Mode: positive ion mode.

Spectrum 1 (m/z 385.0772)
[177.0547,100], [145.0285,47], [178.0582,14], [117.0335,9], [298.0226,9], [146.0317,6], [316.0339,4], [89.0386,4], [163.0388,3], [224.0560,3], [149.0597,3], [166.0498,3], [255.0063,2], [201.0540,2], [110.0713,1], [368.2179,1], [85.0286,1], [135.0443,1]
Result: Likely formula C16H16O11 ([M+H]+, ion C16H17O11+). RT 2.1 min.
Possible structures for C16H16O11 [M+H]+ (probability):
- 0.43 2-Feruloylhydroxycitric acid, COc1cc(C=CC(=O)OC(C(=O)O)C(O)(CC(=O)O)C(=O)O)ccc1O
- 0.04 COc1cc(C=CC(=O)C(O)(C(=O)O)C(O)(CC(=O)O)C(=O)O)ccc1O
- 0.53 none of these
Peak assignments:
- 177.0547 = C10H9O3+
- 145.0285 = C9H5O2+
- 117.0335 = C8H5O+

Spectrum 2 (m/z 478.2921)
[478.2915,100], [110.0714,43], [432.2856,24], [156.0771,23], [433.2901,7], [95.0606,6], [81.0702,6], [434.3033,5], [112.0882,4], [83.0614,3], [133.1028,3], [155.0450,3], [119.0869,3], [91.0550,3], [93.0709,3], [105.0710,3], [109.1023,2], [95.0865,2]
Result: Best formula C25H39N3O6 as [M+H]+; not identified further. RT 3.5 min.
Peak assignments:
- 478.2915 = C25H40N3O6+ precursor
- 434.3033 = C24H40N3O4+ loss of CO2
- 432.2856 = C24H38N3O4+ loss of CH2O2
- 156.0771 = C6H10N3O2+
- 155.0450 = C6H7N2O3+
- 110.0714 = C5H8N3+
- 95.0865 = C7H11+
- 95.0606 = C5H7N2+
- 93.0709 = C7H9+
- 91.0550 = C7H7+
- 83.0614 = C4H7N2+
- 81.0702 = C6H9+

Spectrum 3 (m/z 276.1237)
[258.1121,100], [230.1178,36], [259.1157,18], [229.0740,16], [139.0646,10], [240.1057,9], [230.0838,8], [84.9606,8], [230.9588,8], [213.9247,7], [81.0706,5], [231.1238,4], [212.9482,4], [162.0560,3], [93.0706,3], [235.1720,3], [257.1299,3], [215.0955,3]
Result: Likely formula C15H17NO4 ([M+H]+, ion C15H18NO4+). RT 3.2 min.
Peak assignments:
- 258.1121 = C15H16NO3+ loss of H2O
- 230.1178 = C14H16NO2+ loss of CH2O2
- 229.0740 = C13H11NO3+•
- 81.0706 = C6H9+ loss of C9H9NO4

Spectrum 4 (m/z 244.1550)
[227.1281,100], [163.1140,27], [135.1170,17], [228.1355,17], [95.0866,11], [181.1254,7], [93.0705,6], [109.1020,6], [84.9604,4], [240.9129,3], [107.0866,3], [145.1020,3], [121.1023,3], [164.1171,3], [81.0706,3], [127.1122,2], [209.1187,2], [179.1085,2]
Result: Likely formula C12H18O4 ([M+NH4]+, ion C12H22NO4+). RT 3.4 min.
Peak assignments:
- 227.1281 = C12H19O4+ loss of NH3
- 135.1170 = C10H15+ loss of C2H7NO4
- 109.1020 = C8H13+ loss of C4H9NO4
- 95.0866 = C7H11+ loss of C5H11NO4
- 93.0705 = C7H9+ loss of C5H13NO4

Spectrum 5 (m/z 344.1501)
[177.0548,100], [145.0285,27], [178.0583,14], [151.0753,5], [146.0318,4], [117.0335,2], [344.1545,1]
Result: C19H21NO5, seen as [M+H]+. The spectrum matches n-feruloyl-3-methoxytyramine, COc1cc(C=CC(O)=NCCc2ccc(O)c(OC)c2)ccc1O (MSI level 2). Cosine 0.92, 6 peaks. RT 3.2 min.
Peak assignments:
- 177.0548 = C10H9O3+ loss of C9H13NO2
- 151.0753 = C9H11O2+ loss of C10H11NO3
- 145.0285 = C9H5O2+ loss of C10H17NO3
- 117.0335 = C8H5O+

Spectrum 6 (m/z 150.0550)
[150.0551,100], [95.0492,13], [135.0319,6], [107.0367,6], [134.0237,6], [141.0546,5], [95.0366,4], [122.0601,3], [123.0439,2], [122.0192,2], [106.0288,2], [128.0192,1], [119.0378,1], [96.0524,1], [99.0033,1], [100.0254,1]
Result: Ion formula C8H8NO2+; adduct and structure open. RT 2.0 min.
Peak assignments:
- 150.0551 = C8H8NO2+ precursor
- 135.0319 = C7H5NO2+•
- 134.0237 = C7H4NO2+ loss of CH4
- 123.0439 = C7H7O2+ loss of HCN
- 122.0601 = C7H8NO+ loss of CO
- 107.0367 = C6H5NO+•
- 106.0288 = C6H4NO+ loss of C2H4O
- 95.0492 = C6H7O+ loss of C2HNO
- 95.0366 = C5H5NO+•

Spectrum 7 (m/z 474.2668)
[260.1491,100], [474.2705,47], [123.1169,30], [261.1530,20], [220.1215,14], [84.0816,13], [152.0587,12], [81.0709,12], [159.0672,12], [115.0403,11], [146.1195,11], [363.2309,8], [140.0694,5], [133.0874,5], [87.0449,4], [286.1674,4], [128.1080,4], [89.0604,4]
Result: Likely formula C23H39NO9 ([M+H]+, ion C23H40NO9+). RT 2.9 min.
Possible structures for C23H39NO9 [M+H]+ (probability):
- 0.22 COC(=O)CCC(=O)OCCOCCN1C(C)(C)CC(OC(=O)CCC(=O)OC)CC1(C)C (in silico)
- 0.78 none of these
Peak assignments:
- 474.2705 = C23H40NO9+ precursor
- 260.1491 = C12H22NO5+
- 159.0672 = C10H9NO+•
- 123.1169 = C9H15+
- 87.0449 = C4H7O2+
- 84.0816 = C5H10N+
- 81.0709 = C6H9+

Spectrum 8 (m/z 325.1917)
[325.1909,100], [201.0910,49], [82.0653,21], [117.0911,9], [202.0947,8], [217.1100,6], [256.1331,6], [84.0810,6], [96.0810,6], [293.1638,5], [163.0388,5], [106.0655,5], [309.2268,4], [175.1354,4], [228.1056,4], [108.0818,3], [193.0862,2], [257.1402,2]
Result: The ion is best explained as C20H25N2O2+. RT 2.8 min.
Peak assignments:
- 325.1909 = C20H25N2O2+ precursor
- 293.1638 = C19H21N2O+ loss of CH4O
- 256.1331 = C16H18NO2+ loss of C4H7N
- 217.1100 = C13H15NO2+•
- 201.0910 = C13H13O2+ loss of C7H12N2
- 117.0911 = C6H13O2+
- 108.0818 = C7H10N+
- 106.0655 = C7H8N+
- 96.0810 = C6H10N+
- 84.0810 = C5H10N+
- 82.0653 = C5H8N+

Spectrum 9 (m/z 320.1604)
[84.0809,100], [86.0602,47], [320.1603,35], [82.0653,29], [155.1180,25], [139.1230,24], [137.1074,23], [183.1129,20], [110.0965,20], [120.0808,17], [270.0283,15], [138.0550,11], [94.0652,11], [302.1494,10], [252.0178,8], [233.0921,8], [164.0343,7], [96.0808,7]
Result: Best ion formula, uncertain: C16H22N3O4+. This ion alone may not settle the call. RT 2.1 min.
Peak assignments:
- 320.1603 = C16H22N3O4+ precursor
- 302.1494 = C16H20N3O3+ loss of H2O
- 233.0921 = C12H13N2O3+ loss of C4H9NO
- 183.1129 = C9H15N2O2+ loss of C7H7NO2
- 164.0343 = C8H6NO3+ loss of C8H16N2O
- 155.1180 = C8H15N2O+ loss of C8H7NO3
- 139.1230 = C8H15N2+ loss of C8H7NO4
- 138.0550 = C7H8NO2+ loss of C9H14N2O2
- 137.1074 = C8H13N2+ loss of C8H9NO4
- 120.0808 = C8H10N+
- 110.0965 = C7H12N+
- 96.0808 = C6H10N+
- 94.0652 = C6H8N+
- 86.0602 = C4H8NO+
- 84.0809 = C5H10N+
- 82.0653 = C5H8N+

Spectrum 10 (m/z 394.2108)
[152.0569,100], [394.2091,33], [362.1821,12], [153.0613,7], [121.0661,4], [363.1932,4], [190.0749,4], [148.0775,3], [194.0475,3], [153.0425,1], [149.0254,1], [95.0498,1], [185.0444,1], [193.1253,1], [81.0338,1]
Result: Likely formula C18H27N5O5 ([M+H]+, ion C18H28N5O5+). Class: Purine nucleosides. RT 3.1 min.
Possible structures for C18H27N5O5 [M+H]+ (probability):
- 0.15 CCCCCCCC(=O)Nc1nc2c(ncn2C2CC(O)C(CO)O2)c(=O)[nH]1 (in silico)
- 0.04 CCCCCCCC(=O)C1(n2cnc3c(=O)[nH]c(N)nc32)CC(O)C(CO)O1
- 0.04 Nc1nc2c(ncn2CCC(CO)(CO)COC(=O)C2CCCCC2)c(=O)[nH]1
- 0.77 none of these
Peak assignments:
- 394.2091 = C18H28N5O5+ precursor
- 362.1821 = C17H24N5O4+ loss of CH4O
- 152.0569 = C5H6N5O+

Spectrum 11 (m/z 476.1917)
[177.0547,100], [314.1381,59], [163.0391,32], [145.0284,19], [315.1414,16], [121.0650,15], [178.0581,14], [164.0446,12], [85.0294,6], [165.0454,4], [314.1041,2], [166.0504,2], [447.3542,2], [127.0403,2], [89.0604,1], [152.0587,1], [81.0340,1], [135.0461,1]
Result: Likely formula C24H29NO9 ([M+H]+, ion C24H30NO9+). Class: Organooxygen compounds. RT 2.6 min.
Possible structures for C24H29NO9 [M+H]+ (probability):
- 0.47 COc1cc(C=CC(=O)NCCc2ccc(O)cc2)ccc1OC1OC(CO)C(O)C(O)C1O
- 0.30 N-feruloyl tyramine-4-O-glucoside, COc1cc(C=CC(=O)NCCc2ccc(OC3OC(CO)C(O)C(O)C3O)cc2)ccc1O
- 0.23 none of these
Peak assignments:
- 314.1381 = C18H20NO4+ loss of C6H10O5
- 177.0547 = C10H9O3+
- 163.0391 = C9H7O3+
- 145.0284 = C9H5O2+
- 121.0650 = C8H9O+
- 85.0294 = C4H5O2+

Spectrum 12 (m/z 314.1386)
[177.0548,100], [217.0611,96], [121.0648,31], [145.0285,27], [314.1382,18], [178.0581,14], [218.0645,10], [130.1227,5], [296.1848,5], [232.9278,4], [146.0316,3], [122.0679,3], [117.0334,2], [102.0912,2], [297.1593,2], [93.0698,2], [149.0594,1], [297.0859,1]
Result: Ion formula C18H20NO4+; adduct and structure open. RT 3.0 min.
Peak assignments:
- 314.1382 = C18H20NO4+ precursor
- 177.0548 = C10H9O3+ loss of C8H11NO
- 145.0285 = C9H5O2+ loss of C9H15NO2
- 121.0648 = C8H9O+ loss of C10H11NO3

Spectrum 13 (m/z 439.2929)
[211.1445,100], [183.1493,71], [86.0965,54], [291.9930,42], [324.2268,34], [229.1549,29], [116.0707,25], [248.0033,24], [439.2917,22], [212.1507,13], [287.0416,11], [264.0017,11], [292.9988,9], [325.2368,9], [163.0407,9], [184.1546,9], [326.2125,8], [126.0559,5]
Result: Likely formula C22H38N4O5 ([M+H]+, ion C22H39N4O5+). RT 2.5 min.
Possible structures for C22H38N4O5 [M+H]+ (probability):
- 0.07 CC(C)CC(N)C(=O)N1CCCC1C(=O)NC(CC(C)C)C(=O)N1CCCC1C(=O)O (in silico)
- 0.04 CCC(C)C(N)C(=O)N1CCCC1C(=O)NC(CC(C)C)C(=O)N1CCCC1C(=O)O (in silico)
- 0.03 CCC(C)C(NC(=O)C1CCCN1C(=O)C(N)CC(C)C)C(=O)N1CCCC1C(=O)O (in silico)
- 0.86 none of these
Peak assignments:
- 439.2917 = C22H39N4O5+ precursor
- 326.2125 = C21H28NO2+ loss of CH11N3O3
- 325.2368 = C19H33O4+ loss of C3H6N4O
- 324.2268 = C17H30N3O3+ loss of C5H9NO2
- 229.1549 = C11H21N2O3+
- 211.1445 = C11H19N2O2+
- 183.1493 = C10H19N2O+
- 126.0559 = C6H8NO2+
- 116.0707 = C5H10NO2+
- 86.0965 = C5H12N+

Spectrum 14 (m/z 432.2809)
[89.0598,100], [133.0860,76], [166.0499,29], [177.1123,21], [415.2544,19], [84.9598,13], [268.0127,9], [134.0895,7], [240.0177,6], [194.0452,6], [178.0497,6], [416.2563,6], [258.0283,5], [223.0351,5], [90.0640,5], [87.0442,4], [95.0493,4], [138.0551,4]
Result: Ion formula C18H42NO10+; adduct and structure open. RT 2.1 min.
Peak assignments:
- 415.2544 = C18H39O10+ loss of NH3
- 178.0497 = C9H8NO3+
- 177.1123 = C8H17O4+
- 166.0499 = C8H8NO3+
- 133.0860 = C6H13O3+
- 95.0493 = C6H7O+
- 89.0598 = C4H9O2+
- 87.0442 = C4H7O2+

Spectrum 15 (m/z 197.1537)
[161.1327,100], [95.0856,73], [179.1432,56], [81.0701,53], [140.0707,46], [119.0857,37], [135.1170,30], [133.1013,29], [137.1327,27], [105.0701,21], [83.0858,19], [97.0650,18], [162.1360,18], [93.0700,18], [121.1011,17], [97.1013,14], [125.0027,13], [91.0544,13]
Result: Ion formula C12H21O2+; adduct and structure open. RT 3.8 min.
Peak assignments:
- 179.1432 = C12H19O+ loss of H2O
- 161.1327 = C12H17+ loss of 2 H2O
- 137.1327 = C10H17+ loss of C2H4O2
- 135.1170 = C10H15+ loss of C2H6O2
- 133.1013 = C10H13+ loss of C2H8O2
- 121.1011 = C9H13+ loss of C3H8O2
- 119.0857 = C9H11+ loss of C3H10O2
- 105.0701 = C8H9+ loss of C4H12O2
- 97.1013 = C7H13+ loss of C5H8O2
- 97.0650 = C6H9O+ loss of C6H12O
- 95.0856 = C7H11+ loss of C5H10O2
- 93.0700 = C7H9+ loss of C5H12O2
- 91.0544 = C7H7+ loss of C5H14O2
- 83.0858 = C6H11+ loss of C6H10O2
- 81.0701 = C6H9+ loss of C6H12O2

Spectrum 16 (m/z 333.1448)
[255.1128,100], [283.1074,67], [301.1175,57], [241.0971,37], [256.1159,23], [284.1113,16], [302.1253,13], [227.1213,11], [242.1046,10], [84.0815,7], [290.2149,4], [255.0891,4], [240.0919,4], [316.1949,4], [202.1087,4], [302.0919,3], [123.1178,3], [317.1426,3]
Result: Likely formula C17H20N2O5 ([M+H]+, ion C17H21N2O5+). RT 3.1 min.
Peak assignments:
- 302.1253 = C16H18N2O4+•
- 301.1175 = C16H17N2O4+ loss of CH4O
- 283.1074 = C16H15N2O3+ loss of CH6O2
- 255.1128 = C15H15N2O2+ loss of C2H6O3
- 241.0971 = C14H13N2O2+ loss of C3H8O3
- 84.0815 = C5H10N+

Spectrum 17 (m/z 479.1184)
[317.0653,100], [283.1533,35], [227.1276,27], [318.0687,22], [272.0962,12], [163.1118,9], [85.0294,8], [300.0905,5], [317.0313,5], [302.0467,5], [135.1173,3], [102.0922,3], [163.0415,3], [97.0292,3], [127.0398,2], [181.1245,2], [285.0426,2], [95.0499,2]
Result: Ion formula C22H23O12+; adduct and structure open. RT 2.8 min.
Peak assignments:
- 317.0653 = C16H13O7+ loss of C6H10O5
- 317.0313 = C15H9O8+ loss of C7H14O4
- 163.1118 = C11H15O+
- 85.0294 = C4H5O2+

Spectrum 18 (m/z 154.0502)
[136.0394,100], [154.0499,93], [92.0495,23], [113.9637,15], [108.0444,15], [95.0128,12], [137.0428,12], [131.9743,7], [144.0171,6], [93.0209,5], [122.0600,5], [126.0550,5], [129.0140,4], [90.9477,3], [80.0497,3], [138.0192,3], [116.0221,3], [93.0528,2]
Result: Likely formula C7H7NO3 ([M+H]+, ion C7H8NO3+). RT 2.2 min.
Peak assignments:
- 154.0499 = C7H8NO3+ precursor
- 136.0394 = C7H6NO2+ loss of H2O
- 126.0550 = C6H8NO2+ loss of CO
- 108.0444 = C6H6NO+ loss of CH2O2
- 95.0128 = C5H3O2+ loss of C2H5NO
- 92.0495 = C6H6N+ loss of CH2O3

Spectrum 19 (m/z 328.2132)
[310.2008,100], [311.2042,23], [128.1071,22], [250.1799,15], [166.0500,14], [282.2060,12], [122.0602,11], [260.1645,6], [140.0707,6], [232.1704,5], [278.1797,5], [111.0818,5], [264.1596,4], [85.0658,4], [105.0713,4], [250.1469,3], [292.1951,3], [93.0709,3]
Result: Ion formula C17H30NO5+; adduct and structure open. RT 3.3 min.
Peak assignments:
- 310.2008 = C17H28NO4+ loss of H2O
- 282.2060 = C16H28NO3+ loss of CH2O2
- 260.1645 = C16H22NO2+ loss of CH8O3
- 250.1799 = C15H24NO2+ loss of C2H6O3
- 232.1704 = C15H22NO+ loss of C2H8O4
- 166.0500 = C8H8NO3+ loss of C9H22O2
- 140.0707 = C7H10NO2+ loss of C10H20O3
- 128.1071 = C7H14NO+
- 122.0602 = C7H8NO+

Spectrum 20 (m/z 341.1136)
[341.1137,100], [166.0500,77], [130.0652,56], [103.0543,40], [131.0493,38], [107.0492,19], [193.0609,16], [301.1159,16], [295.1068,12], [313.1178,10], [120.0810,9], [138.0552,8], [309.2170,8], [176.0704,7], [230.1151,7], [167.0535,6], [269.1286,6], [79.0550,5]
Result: Best ion formula, uncertain: C18H17N2O5+. RT 3.1 min.
Peak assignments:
- 341.1137 = C18H17N2O5+ precursor
- 313.1178 = C17H17N2O4+ loss of CO
- 295.1068 = C17H15N2O3+ loss of CH2O2
- 269.1286 = C16H17N2O2+ loss of C2O3
- 193.0609 = C9H9N2O3+ loss of C9H8O2
- 176.0704 = C10H10NO2+ loss of C8H7NO3
- 166.0500 = C8H8NO3+ loss of C10H9NO2
- 138.0552 = C7H8NO2+
- 131.0493 = C9H7O+
- 130.0652 = C9H8N+
- 120.0810 = C8H10N+
- 107.0492 = C7H7O+
- 103.0543 = C8H7+
- 79.0550 = C6H7+

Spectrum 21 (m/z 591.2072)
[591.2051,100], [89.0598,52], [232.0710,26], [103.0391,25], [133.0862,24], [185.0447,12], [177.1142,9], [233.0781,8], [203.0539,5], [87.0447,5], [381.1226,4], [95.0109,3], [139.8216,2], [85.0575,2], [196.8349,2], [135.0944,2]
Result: Likely formula C27H36O13 ([M+Na]+, ion C27H36NaO13+). RT 2.4 min.
Possible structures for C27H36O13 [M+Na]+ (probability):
- 0.17 Citrusin B, COc1cc(C(O)C(CO)Oc2c(OC)cc(C=CCO)cc2OC)ccc1OC1OC(CO)C(O)C(O)C1O
- 0.14 COc1cc(C(O)C(COC2OC(CO)C(O)C(O)C2O)Oc2c(OC)cc(CC=CO)cc2OC)ccc1O
- 0.12 Guaiacylglycerol beta-sinapyl ether 7-O-glucoside, COc1cc(C(OC2OC(CO)C(O)C(O)C2O)C(CO)Oc2c(OC)cc(C=CCO)cc2OC)ccc1O
- 0.57 none of these
Peak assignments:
- 591.2051 = C27H36NaO13+ precursor
- 233.0781 = C11H14NaO4+
- 232.0710 = C11H13NaO4+•
- 185.0447 = C8H9O5+
- 133.0862 = C6H13O3+
- 103.0391 = C4H7O3+
- 95.0109 = C3H4NaO2+
- 89.0598 = C4H9O2+
- 87.0447 = C4H7O2+

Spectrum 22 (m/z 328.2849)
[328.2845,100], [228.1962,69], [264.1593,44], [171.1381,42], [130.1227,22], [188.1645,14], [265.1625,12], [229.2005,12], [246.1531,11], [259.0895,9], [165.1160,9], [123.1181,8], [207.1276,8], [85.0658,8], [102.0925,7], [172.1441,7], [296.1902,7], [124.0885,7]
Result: Ion formula C19H38NO3+; adduct and structure open. RT 3.5 min.
Peak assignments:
- 328.2845 = C19H38NO3+ precursor
- 228.1962 = C13H26NO2+ loss of C6H12O
- 188.1645 = C10H22NO2+ loss of C9H16O
- 171.1381 = C10H19O2+ loss of C9H19NO
- 130.1227 = C7H16NO+ loss of C12H22O2
- 85.0658 = C5H9O+

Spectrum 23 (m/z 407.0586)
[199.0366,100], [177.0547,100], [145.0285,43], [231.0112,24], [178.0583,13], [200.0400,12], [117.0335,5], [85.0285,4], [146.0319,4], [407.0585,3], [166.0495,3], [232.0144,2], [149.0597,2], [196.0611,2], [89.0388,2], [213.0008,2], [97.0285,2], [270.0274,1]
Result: Likely formula C16H16O11 ([M+Na]+, ion C16H16NaO11+). RT 2.1 min.
Possible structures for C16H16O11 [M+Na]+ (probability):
- 0.45 2-Feruloylhydroxycitric acid, COc1cc(C=CC(=O)OC(C(=O)O)C(O)(CC(=O)O)C(=O)O)ccc1O
- 0.55 none of these
Peak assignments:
- 407.0585 = C16H16NaO11+ precursor
- 231.0112 = C6H8NaO8+ loss of C10H8O3
- 199.0366 = C10H8NaO3+
- 177.0547 = C10H9O3+
- 145.0285 = C9H5O2+
- 117.0335 = C8H5O+
- 85.0285 = C4H5O2+

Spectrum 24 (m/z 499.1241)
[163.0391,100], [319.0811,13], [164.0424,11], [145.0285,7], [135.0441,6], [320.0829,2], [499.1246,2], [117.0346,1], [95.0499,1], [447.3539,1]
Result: Putatively Isochlorogenic acid A (C25H24O12, [M+H-H2O]+): O=C(C=Cc1ccc(O)c(O)c1)OC1CC(O)(C(=O)O)CC(OC(=O)C=Cc2ccc(O)c(O)c2)C1O Alternative with the same formula: Cynarin (O=C(C=Cc1ccc(O)c(O)c1)OC1CC(OC(=O)C=Cc2ccc(O)c(O)c2)(C(=O)O)CC(O)C1O). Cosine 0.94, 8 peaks. RT 2.7 min.
Peak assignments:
- 499.1246 = C25H23O11+ precursor
- 319.0811 = C16H15O7+ loss of C9H8O4
- 163.0391 = C9H7O3+
- 145.0285 = C9H5O2+
- 135.0441 = C8H7O2+
- 117.0346 = C8H5O+
- 95.0499 = C6H7O+

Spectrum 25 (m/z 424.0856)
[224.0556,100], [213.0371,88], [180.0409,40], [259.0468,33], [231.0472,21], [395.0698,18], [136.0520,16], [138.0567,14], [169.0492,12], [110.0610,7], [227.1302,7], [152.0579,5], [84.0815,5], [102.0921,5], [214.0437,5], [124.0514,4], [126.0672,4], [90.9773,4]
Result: Likely formula C16H19NO11 ([M+Na]+, ion C16H19NNaO11+). This ion alone may not settle the call. RT 2.4 min.
Peak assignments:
- 231.0472 = C7H12NaO7+ loss of C9H7NO4
- 224.0556 = C10H10NO5+
- 213.0371 = C7H10NaO6+
- 180.0409 = C9H8O4+•
- 169.0492 = C8H9O4+
- 136.0520 = C8H8O2+•
- 110.0610 = C6H8NO+
- 102.0921 = C5H12NO+
- 84.0815 = C5H10N+

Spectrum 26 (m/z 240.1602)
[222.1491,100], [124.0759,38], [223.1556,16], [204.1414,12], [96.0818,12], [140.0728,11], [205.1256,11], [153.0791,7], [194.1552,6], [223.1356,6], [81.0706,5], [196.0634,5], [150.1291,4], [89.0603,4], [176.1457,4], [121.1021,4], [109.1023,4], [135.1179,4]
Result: Likely formula C13H21NO3 ([M+H]+, ion C13H22NO3+). RT 3.0 min.
Peak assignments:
- 223.1556 = C13H21NO2+•
- 222.1491 = C13H20NO2+ loss of H2O
- 194.1552 = C12H20NO+ loss of CH2O2
- 124.0759 = C7H10NO+ loss of C6H12O2
- 96.0818 = C6H10N+ loss of C7H12O3
- 81.0706 = C6H9+ loss of C7H13NO3

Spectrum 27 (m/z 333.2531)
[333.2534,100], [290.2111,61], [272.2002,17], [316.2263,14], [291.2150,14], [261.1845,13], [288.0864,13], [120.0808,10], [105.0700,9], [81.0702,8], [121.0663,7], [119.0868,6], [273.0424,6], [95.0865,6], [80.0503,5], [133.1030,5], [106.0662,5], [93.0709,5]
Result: Level 4: C20H32N2O2 | [M+H]+. RT 2.9 min.
Peak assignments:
- 333.2534 = C20H33N2O2+ precursor
- 316.2263 = C20H30NO2+ loss of NH3
- 290.2111 = C18H28NO2+ loss of C2H5N
- 272.2002 = C18H26NO+ loss of C2H7NO
- 261.1845 = C17H25O2+ loss of C3H8N2
- 120.0808 = C8H10N+
- 106.0662 = C7H8N+
- 105.0700 = C8H9+
- 95.0865 = C7H11+
- 93.0709 = C7H9+
- 81.0702 = C6H9+
- 80.0503 = C5H6N+

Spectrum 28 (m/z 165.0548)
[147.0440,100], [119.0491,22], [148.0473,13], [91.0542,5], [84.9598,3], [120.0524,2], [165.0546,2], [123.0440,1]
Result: Ion formula C9H9O3+; adduct and structure open. Class: Cinnamic acids and derivatives. RT 1.9 min.
Peak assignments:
- 165.0546 = C9H9O3+ precursor
- 147.0440 = C9H7O2+ loss of H2O
- 119.0491 = C8H7O+ loss of CH2O2
- 91.0542 = C7H7+ loss of C2H2O3

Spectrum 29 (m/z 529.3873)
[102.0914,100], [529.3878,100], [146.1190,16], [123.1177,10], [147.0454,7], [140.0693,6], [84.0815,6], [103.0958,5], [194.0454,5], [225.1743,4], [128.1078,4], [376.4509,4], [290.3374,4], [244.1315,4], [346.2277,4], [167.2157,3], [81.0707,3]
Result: Likely formula C28H52N2O7 ([M+H]+, ion C28H53N2O7+). RT 1.8 min.
Peak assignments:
- 529.3878 = C28H53N2O7+ precursor
- 194.0454 = C9H8NO4+
- 128.1078 = C7H14NO+
- 123.1177 = C9H15+
- 102.0914 = C5H12NO+
- 84.0815 = C5H10N+

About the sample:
Organism or sample type: Zea mays
Mass spectrometer: Q-Exactive
Preparation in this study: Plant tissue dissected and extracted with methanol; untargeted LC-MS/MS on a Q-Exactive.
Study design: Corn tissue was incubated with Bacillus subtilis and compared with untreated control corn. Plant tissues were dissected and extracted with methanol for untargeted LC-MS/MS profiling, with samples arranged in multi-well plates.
Extract: methanol
Material: corn plant tissue
Treatment: untreated control
Study: Corn-Bacillus Interaction V
